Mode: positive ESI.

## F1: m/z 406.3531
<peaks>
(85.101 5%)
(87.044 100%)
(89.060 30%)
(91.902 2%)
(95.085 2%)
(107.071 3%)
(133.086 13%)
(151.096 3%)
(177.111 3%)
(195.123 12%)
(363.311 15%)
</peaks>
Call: Best ion formula, uncertain: C22H48NO5+. Eluted at 11.7 min.
Fragment ions: 363.311 C20H43O5+ (loss of C2H5N); 195.123 C8H19O5+; 87.044 C4H7O2+; 85.101 C6H13+

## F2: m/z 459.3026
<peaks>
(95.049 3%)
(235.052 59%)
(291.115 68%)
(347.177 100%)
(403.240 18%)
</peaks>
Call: Likely formula C28H43O3P ([M+H]+, ion C28H44O3P+). Likely class: Benzene and substituted derivatives. Eluted at 11.9 min.
Fragment ions: 403.240 C24H36O3P+ (loss of C4H8); 347.177 C20H28O3P+; 291.115 C16H20O3P+; 235.052 C12H12O3P+
Candidates for C28H43O3P [M+H]+, with the chance of each: bis(2,4-ditert-butylphenyl) hydrogen phosphite, CC(C)(C)c1ccc(OP(O)Oc2ccc(C(C)(C)C)cc2C(C)(C)C)c(C(C)(C)C)c1 0.49; bis(3,5-ditert-butylphenyl) hydrogen phosphite, CC(C)(C)c1cc(OP(O)Oc2cc(C(C)(C)C)cc(C(C)(C)C)c2)cc(C(C)(C)C)c1 0.03; bis(3,4-ditert-butylphenyl) hydrogen phosphite, CC(C)(C)c1ccc(OP(O)Oc2ccc(C(C)(C)C)c(C(C)(C)C)c2)cc1C(C)(C)C 0.03; not listed 0.45

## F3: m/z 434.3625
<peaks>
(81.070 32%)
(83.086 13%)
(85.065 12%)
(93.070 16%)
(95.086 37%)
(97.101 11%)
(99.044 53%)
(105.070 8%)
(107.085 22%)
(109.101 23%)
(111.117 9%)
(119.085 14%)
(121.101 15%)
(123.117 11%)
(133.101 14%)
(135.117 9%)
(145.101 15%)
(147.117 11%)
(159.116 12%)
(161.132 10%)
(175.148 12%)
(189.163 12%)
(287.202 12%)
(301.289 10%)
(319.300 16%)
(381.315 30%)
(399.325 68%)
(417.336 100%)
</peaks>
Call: The ion is C27H48NO3+. Eluted at 11.8 min.
Fragment ions: 417.336 C27H45O3+ (loss of NH3); 399.325 C27H43O2+ (loss of H2O + NH3); 381.315 C27H41O+ (loss of 2 H2O + NH3); 319.300 C22H39O+; 301.289 C22H37+; 189.163 C14H21+; 175.148 C13H19+; 161.132 C12H17+; 159.116 C12H15+; 147.117 C11H15+; 145.101 C11H13+; 135.117 C10H15+; 133.101 C10H13+; 123.117 C9H15+; 121.101 C9H13+; 119.085 C9H11+; 111.117 C8H15+; 109.101 C8H13+; 107.085 C8H11+; 105.070 C8H9+; 99.044 C5H7O2+; 97.101 C7H13+; 95.086 C7H11+; 93.070 C7H9+; 85.065 C5H9O+; 83.086 C6H11+; 81.070 C6H9+

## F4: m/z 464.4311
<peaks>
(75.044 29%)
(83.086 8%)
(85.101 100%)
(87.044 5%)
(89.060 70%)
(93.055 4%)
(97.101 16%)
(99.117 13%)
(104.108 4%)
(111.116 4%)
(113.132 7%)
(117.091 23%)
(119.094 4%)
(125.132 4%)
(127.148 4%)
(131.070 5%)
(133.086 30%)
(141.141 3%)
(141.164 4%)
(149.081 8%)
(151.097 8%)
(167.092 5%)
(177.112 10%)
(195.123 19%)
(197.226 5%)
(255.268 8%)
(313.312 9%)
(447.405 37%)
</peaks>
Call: Likely formula C26H54O5 ([M+NH4]+, ion C26H58NO5+). Likely class: Organooxygen compounds. Eluted at 12.7 min.
Fragment ions: 447.405 C26H55O5+ (loss of NH3); 255.268 C17H35O+; 197.226 C14H29+; 195.123 C8H19O5+; 167.092 C6H15O5+; 151.097 C6H15O4+; 149.081 C6H13O4+; 131.070 C6H11O3+; 127.148 C9H19+; 125.132 C9H17+; 117.091 C6H13O2+; 113.132 C8H17+; 99.117 C7H15+; 97.101 C7H13+; 93.055 C3H9O3+; 87.044 C4H7O2+; 85.101 C6H13+; 83.086 C6H11+; 75.044 C3H7O2+
Candidates for C26H54O5 [M+NH4]+, with the chance of each: CCCCCCCCCCCCCCOCC(C)OCC(C)OCC(C)OCC(C)O (in silico) 0.19; not listed 0.81

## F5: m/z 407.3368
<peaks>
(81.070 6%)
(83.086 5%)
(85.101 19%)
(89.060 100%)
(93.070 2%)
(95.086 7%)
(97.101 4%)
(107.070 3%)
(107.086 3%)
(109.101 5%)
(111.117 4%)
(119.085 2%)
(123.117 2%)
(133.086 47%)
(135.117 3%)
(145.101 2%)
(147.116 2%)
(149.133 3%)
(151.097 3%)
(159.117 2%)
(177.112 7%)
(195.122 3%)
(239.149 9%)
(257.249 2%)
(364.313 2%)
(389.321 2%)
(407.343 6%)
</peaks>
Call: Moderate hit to Laureth-5, CCCCCCCCCCCCOCCOCCOCCOCCOCCO; C22H46O6 as [M+H]+. The formula is firmer than the structure. Chain isomers are possible. (Organooxygen compounds). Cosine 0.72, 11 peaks. Eluted at 11.8 min.
Fragment ions: 239.149 C10H23O6+; 195.122 C8H19O5+; 151.097 C6H15O4+; 111.117 C8H15+; 97.101 C7H13+; 85.101 C6H13+

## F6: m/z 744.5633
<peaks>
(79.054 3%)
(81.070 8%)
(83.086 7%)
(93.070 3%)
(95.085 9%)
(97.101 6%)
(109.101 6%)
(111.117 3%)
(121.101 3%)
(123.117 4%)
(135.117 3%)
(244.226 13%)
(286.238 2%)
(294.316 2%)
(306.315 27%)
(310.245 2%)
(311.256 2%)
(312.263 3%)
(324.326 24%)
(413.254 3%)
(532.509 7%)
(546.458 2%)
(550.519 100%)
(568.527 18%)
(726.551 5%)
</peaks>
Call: Likely formula C41H77NO10 ([M+H]+, ion C41H78NO10+). Likely class: Sphingolipids. Eluted at 12.7 min.
Fragment ions: 726.551 C41H76NO9+ (loss of H2O); 550.519 C35H68NO3+; 532.509 C35H66NO2+; 324.326 C21H42NO+; 306.315 C21H40N+; 244.226 C14H30NO2+; 109.101 C8H13+; 97.101 C7H13+; 95.085 C7H11+; 83.086 C6H11+; 81.070 C6H9+
Candidates for C41H77NO10 [M+H]+, with the chance of each: CCCCCCCCCCCCC(O)C(=O)NC(COC1OC(C(=O)O)C(O)C(O)C1O)C(O)CCCCCCCCCC1CC1CCCCCC 0.50; not listed 0.50

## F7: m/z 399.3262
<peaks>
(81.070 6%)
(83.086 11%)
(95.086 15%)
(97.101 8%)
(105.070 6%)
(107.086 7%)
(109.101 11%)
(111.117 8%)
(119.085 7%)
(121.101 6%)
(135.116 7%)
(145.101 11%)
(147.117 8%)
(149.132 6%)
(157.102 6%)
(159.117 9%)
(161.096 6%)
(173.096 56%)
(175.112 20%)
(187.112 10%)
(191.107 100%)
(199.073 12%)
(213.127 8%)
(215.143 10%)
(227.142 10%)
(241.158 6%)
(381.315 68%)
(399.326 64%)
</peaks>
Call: The ion is C27H43O2+. Likely class: Steroids and steroid derivatives. Eluted at 11.8 min.
Fragment ions: 399.326 precursor; 381.315 C27H41O+ (loss of H2O); 241.158 C17H21O+; 227.142 C16H19O+; 215.143 C15H19O+; 213.127 C15H17O+; 191.107 C12H15O2+; 187.112 C13H15O+; 175.112 C12H15O+; 173.096 C12H13O+; 161.096 C11H13O+; 159.117 C12H15+; 157.102 C12H13+; 149.132 C11H17+; 147.117 C11H15+; 145.101 C11H13+; 135.116 C10H15+; 121.101 C9H13+; 119.085 C9H11+; 111.117 C8H15+; 109.101 C8H13+; 107.086 C8H11+; 105.070 C8H9+; 97.101 C7H13+; 95.086 C7H11+; 83.086 C6H11+; 81.070 C6H9+

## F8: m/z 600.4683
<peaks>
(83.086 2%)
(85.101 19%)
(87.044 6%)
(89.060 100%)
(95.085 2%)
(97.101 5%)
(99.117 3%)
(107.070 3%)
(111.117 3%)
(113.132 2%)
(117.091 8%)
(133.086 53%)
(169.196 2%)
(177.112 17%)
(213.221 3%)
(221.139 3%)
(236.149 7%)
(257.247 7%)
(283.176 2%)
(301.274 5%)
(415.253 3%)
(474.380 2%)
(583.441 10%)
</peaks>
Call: The ion is C30H66NO10+. Eluted at 12.1 min.
Fragment ions: 583.441 C30H63O10+ (loss of NH3); 301.274 C18H37O3+; 257.247 C16H33O2+; 236.149 C10H22NO5+; 177.112 C8H17O4+; 133.086 C6H13O3+; 117.091 C6H13O2+; 97.101 C7H13+; 89.060 C4H9O2+; 87.044 C4H7O2+; 85.101 C6H13+

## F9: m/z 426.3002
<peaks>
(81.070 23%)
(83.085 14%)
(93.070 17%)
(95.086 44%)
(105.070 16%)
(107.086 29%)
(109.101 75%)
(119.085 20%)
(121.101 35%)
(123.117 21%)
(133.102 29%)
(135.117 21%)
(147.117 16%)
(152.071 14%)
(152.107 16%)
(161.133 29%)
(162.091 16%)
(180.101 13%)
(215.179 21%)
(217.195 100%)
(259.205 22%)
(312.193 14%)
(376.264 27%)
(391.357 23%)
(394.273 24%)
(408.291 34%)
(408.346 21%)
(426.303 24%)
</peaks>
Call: The ion is C27H40NO3+. Likely class: Prenol lipids. Eluted at 11.5 min.
Fragment ions: 426.303 precursor; 394.273 C26H36NO2+ (loss of CH4O); 376.264 C26H34NO+ (loss of CH6O2); 259.205 C18H27O+; 217.195 C16H25+; 215.179 C16H23+; 180.101 C10H14NO2+; 162.091 C10H12NO+; 161.133 C12H17+; 152.107 C9H14NO+; 152.071 C8H10NO2+; 147.117 C11H15+; 135.117 C10H15+; 133.102 C10H13+; 123.117 C9H15+; 121.101 C9H13+; 119.085 C9H11+; 109.101 C8H13+; 107.086 C8H11+; 105.070 C8H9+; 95.086 C7H11+; 93.070 C7H9+; 83.085 C6H11+; 81.070 C6H9+

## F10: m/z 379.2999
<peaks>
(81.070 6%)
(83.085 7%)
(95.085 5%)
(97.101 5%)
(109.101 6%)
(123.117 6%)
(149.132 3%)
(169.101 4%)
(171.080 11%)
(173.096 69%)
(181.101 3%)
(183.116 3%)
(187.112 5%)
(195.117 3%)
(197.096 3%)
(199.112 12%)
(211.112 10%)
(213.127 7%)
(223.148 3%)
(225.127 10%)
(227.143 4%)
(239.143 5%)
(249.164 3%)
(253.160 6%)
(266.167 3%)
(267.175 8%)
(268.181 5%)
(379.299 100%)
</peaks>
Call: The ion is C27H39O+. Likely class: Steroids and steroid derivatives. Eluted at 13.0 min.
Fragment ions: 379.299 precursor; 267.175 C19H23O+; 253.160 C18H21O+; 249.164 C19H21+; 239.143 C17H19O+; 227.143 C16H19O+; 225.127 C16H17O+; 213.127 C15H17O+; 211.112 C15H15O+; 199.112 C14H15O+; 197.096 C14H13O+; 195.117 C15H15+; 187.112 C13H15O+; 181.101 C14H13+; 173.096 C12H13O+; 171.080 C12H11O+; 169.101 C13H13+; 123.117 C9H15+; 109.101 C8H13+; 97.101 C7H13+; 95.085 C7H11+; 83.085 C6H11+; 81.070 C6H9+

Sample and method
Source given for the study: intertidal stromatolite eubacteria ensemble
MS platform: Q Exactive
Material: pool water (dissolved organic matter)
Site: S2
Setting: stromatolite barrage pool
Method: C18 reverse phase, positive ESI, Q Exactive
Title: South African (Nov 2018) stromatolites Dissolved Organic Matter analysis of Schoenmakerskop barrage pool
Accession: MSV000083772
